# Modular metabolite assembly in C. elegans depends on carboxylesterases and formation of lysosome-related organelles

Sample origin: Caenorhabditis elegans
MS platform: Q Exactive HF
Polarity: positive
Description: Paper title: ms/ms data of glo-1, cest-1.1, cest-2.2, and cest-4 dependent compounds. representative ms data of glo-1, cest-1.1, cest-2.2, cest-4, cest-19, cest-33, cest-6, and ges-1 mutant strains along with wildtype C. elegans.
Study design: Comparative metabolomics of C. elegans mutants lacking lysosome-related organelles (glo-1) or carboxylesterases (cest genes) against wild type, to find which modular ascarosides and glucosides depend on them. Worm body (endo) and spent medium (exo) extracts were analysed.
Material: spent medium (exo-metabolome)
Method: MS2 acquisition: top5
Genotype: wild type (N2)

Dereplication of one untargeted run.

spec = Spectrum(SpectrumId=1, RtS=478, PrecursorCharge="1+", PrecursorMz=109.1014, x=[53.003,53.039,55.055,65.039,67.055,67.936,69.070,79.055,81.070,86.007,87.005,91.055,94.042,94.078,107.049,107.086,109.101], I=[12,27,83,19,870,62,37,92,363,16,23,17,27,11,10,34,999], assignment=["","","C4H7+ (loss of C4H6)","","C5H7+ (loss of C3H6)","","C5H9+ (loss of C3H4)","C6H7+ (loss of C2H6)","C6H9+ (loss of C2H4)","","","","","","","","C8H13+ (precursor)"])
Result: The ion is C8H13+. Possibly formed in the source.

spec = Spectrum(SpectrumId=2, RtS=479, PrecursorCharge="1+", PrecursorMz=254.2112, x=[56.000,60.029,62.061,69.070,72.081,84.081,86.061,86.097,95.086,109.101,112.113,121.102,123.080,133.101,193.117,236.202,254.212], I=[21,24,306,61,32,32,27,101,86,51,32,28,32,43,24,30,999], assignment=["","","C2H8NO+","C5H9+","C4H10N+","C5H10N+","C4H8NO+","","C7H11+","C8H13+","C7H14N+","C9H13+","C8H11O+","C10H13+","","C15H26NO+ (loss of H2O)","C15H28NO2+ (precursor)"])
Result: Level 3: NAE 13:2 | C15H27NO2 | [M+H]+.

spec = Spectrum(SpectrumId=3, RtS=479, PrecursorCharge="1+", PrecursorMz=225.1232, x=[56.934,63.059,69.071,70.066,80.050,84.081,86.097,94.066,114.091,126.055,136.112,166.087,179.118,182.117,207.150,208.097,208.134,225.123], I=[14,15,22,54,208,143,64,25,124,106,735,40,171,999,34,67,54,188], assignment=["","","","C4H8N+","C5H6N+","C5H10N+","C5H12N+","","C6H12NO+","C6H8NO2+ (loss of C5H9NO)","C9H14N+ (loss of C2H3NO3)","","C10H15N2O+ (loss of CH2O2)","C10H16NO2+ (loss of HNCO)","","C11H14NO3+ (loss of NH3)","","C11H17N2O3+ (precursor)"])
Result: Ion C11H17N2O3+, likely [M+H]+ of C11H16N2O3; structure open. Likely class: Carboxylic acids and derivatives.

spec = Spectrum(SpectrumId=4, RtS=480, PrecursorCharge="1+", PrecursorMz=172.0755, x=[55.019,69.070,72.081,72.937,89.940,92.037,96.045,107.951,117.070,130.065,130.966,135.888,143.073,144.081,145.064,148.977,154.065,172.076], I=[107,26,24,18,105,27,21,92,25,30,375,18,45,745,40,176,157,999], assignment=["C3H3O+","","","","","","","","","C9H8N+ (loss of C2H2O)","","","","C10H10N+ (loss of CO)","","","C11H8N+ (loss of H2O)","C11H10NO+ (precursor)"])
Result: The ion is C11H10NO+.

spec = Spectrum(SpectrumId=5, RtS=483, PrecursorCharge="1+", PrecursorMz=105.0701, x=[53.039,79.055,95.050,103.054,105.070], I=[139,179,82,130,999], assignment=["C4H5+ (loss of C4H4)","C6H7+ (loss of C2H2)","","","C8H9+ (precursor)"])
Result: The ion is C8H9+.

spec = Spectrum(SpectrumId=6, RtS=487, PrecursorCharge="1+", PrecursorMz=171.1490, x=[51.915,55.055,56.965,57.071,69.071,72.045,73.076,79.054,86.097,89.071,92.032,93.070,95.086,97.065,97.076,100.076,100.897,107.086,112.112,115.087,129.139,130.966,135.117,143.154,148.977,153.128,153.139,171.149], I=[24,49,25,39,98,86,75,33,27,149,35,36,35,38,114,190,28,80,56,45,135,70,81,46,49,49,56,999], assignment=["","C4H7+","","C4H9+","C5H9+","C3H6NO+ (loss of C6H13N)","C3H9N2+ (loss of C6H10O)","C6H7+ (loss of C3H12N2O)","C5H12N+ (loss of C4H7NO)","C3H9N2O+ (loss of C6H10)","","C7H9+ (loss of C2H10N2O)","C7H11+ (loss of C2H8N2O)","C6H9O+ (loss of C3H10N2)","C5H9N2+ (loss of C4H10O)","C5H10NO+ (loss of C4H9N)","","C8H11+ (loss of CH8N2O)","C7H14N+ (loss of C2H5NO)","C5H11N2O+ (loss of C4H8)","C7H17N2+ (loss of C2H2O)","","","","","","C9H17N2+ (loss of H2O)","C9H19N2O+ (precursor)"])
Result: Ion C9H19N2O+, likely [M+H]+ of C9H18N2O; structure open.

spec = Spectrum(SpectrumId=7, RtS=493, PrecursorCharge="1+", PrecursorMz=302.2322, x=[55.055,62.061,69.070,70.066,72.081,74.061,79.080,81.070,83.087,84.081,86.097,92.071,93.070,95.086,107.086,109.101,121.102,123.849,135.117,137.005,175.029,175.086,177.164,187.148,201.210,205.124,205.160,256.116,259.131,266.212,266.247,267.195,284.222], I=[55,999,75,68,77,100,36,151,45,108,182,87,53,229,89,84,94,39,59,42,38,52,166,54,47,55,97,90,70,216,67,83,340], assignment=["C4H7+","C2H8NO+","C5H9+","C4H8N+","C4H10N+","C3H8NO+","","C6H9+","C6H11+","C5H10N+","C5H12N+","C3H10NO2+","C7H9+","C7H11+","C8H11+","C8H13+","C9H13+","","C10H15+","","","","C13H21+","C14H19+","","","C14H21O+ (loss of C2H11NO3)","","","C16H28NO2+ (loss of 2 H2O)","","",""])
Result: Ion C16H32NO4+, likely [M+H]+ of C16H31NO4; structure open.

spec = Spectrum(SpectrumId=8, RtS=495, PrecursorCharge="1+", PrecursorMz=197.0808, x=[53.003,57.071,69.071,70.066,72.082,81.071,86.097,93.070,95.086,109.065,123.081,136.052,137.060,138.959,141.139,151.075,154.063,155.083,164.048,169.086,169.134,170.065,177.154,179.070,182.058,197.081], I=[16,20,48,81,73,29,33,30,30,38,71,48,102,18,20,349,342,37,29,332,33,20,68,29,231,999], assignment=["C3HO+","C4H9+","C5H9+","","","C6H9+","","C7H9+","C7H11+","C7H9O+ (loss of C3H4O3)","C8H11O+ (loss of C2H2O3)","C8H8O2+•","C8H9O2+ (loss of C2H4O2)","","","C9H11O2+ (loss of CH2O2)","C8H10O3+•","","","C9H13O3+ (loss of CO)","","","","C10H11O3+ (loss of H2O)","C9H10O4+•","C10H13O4+ (precursor)"])
Result: Level 4: C10H12O4 | [M+H]+.
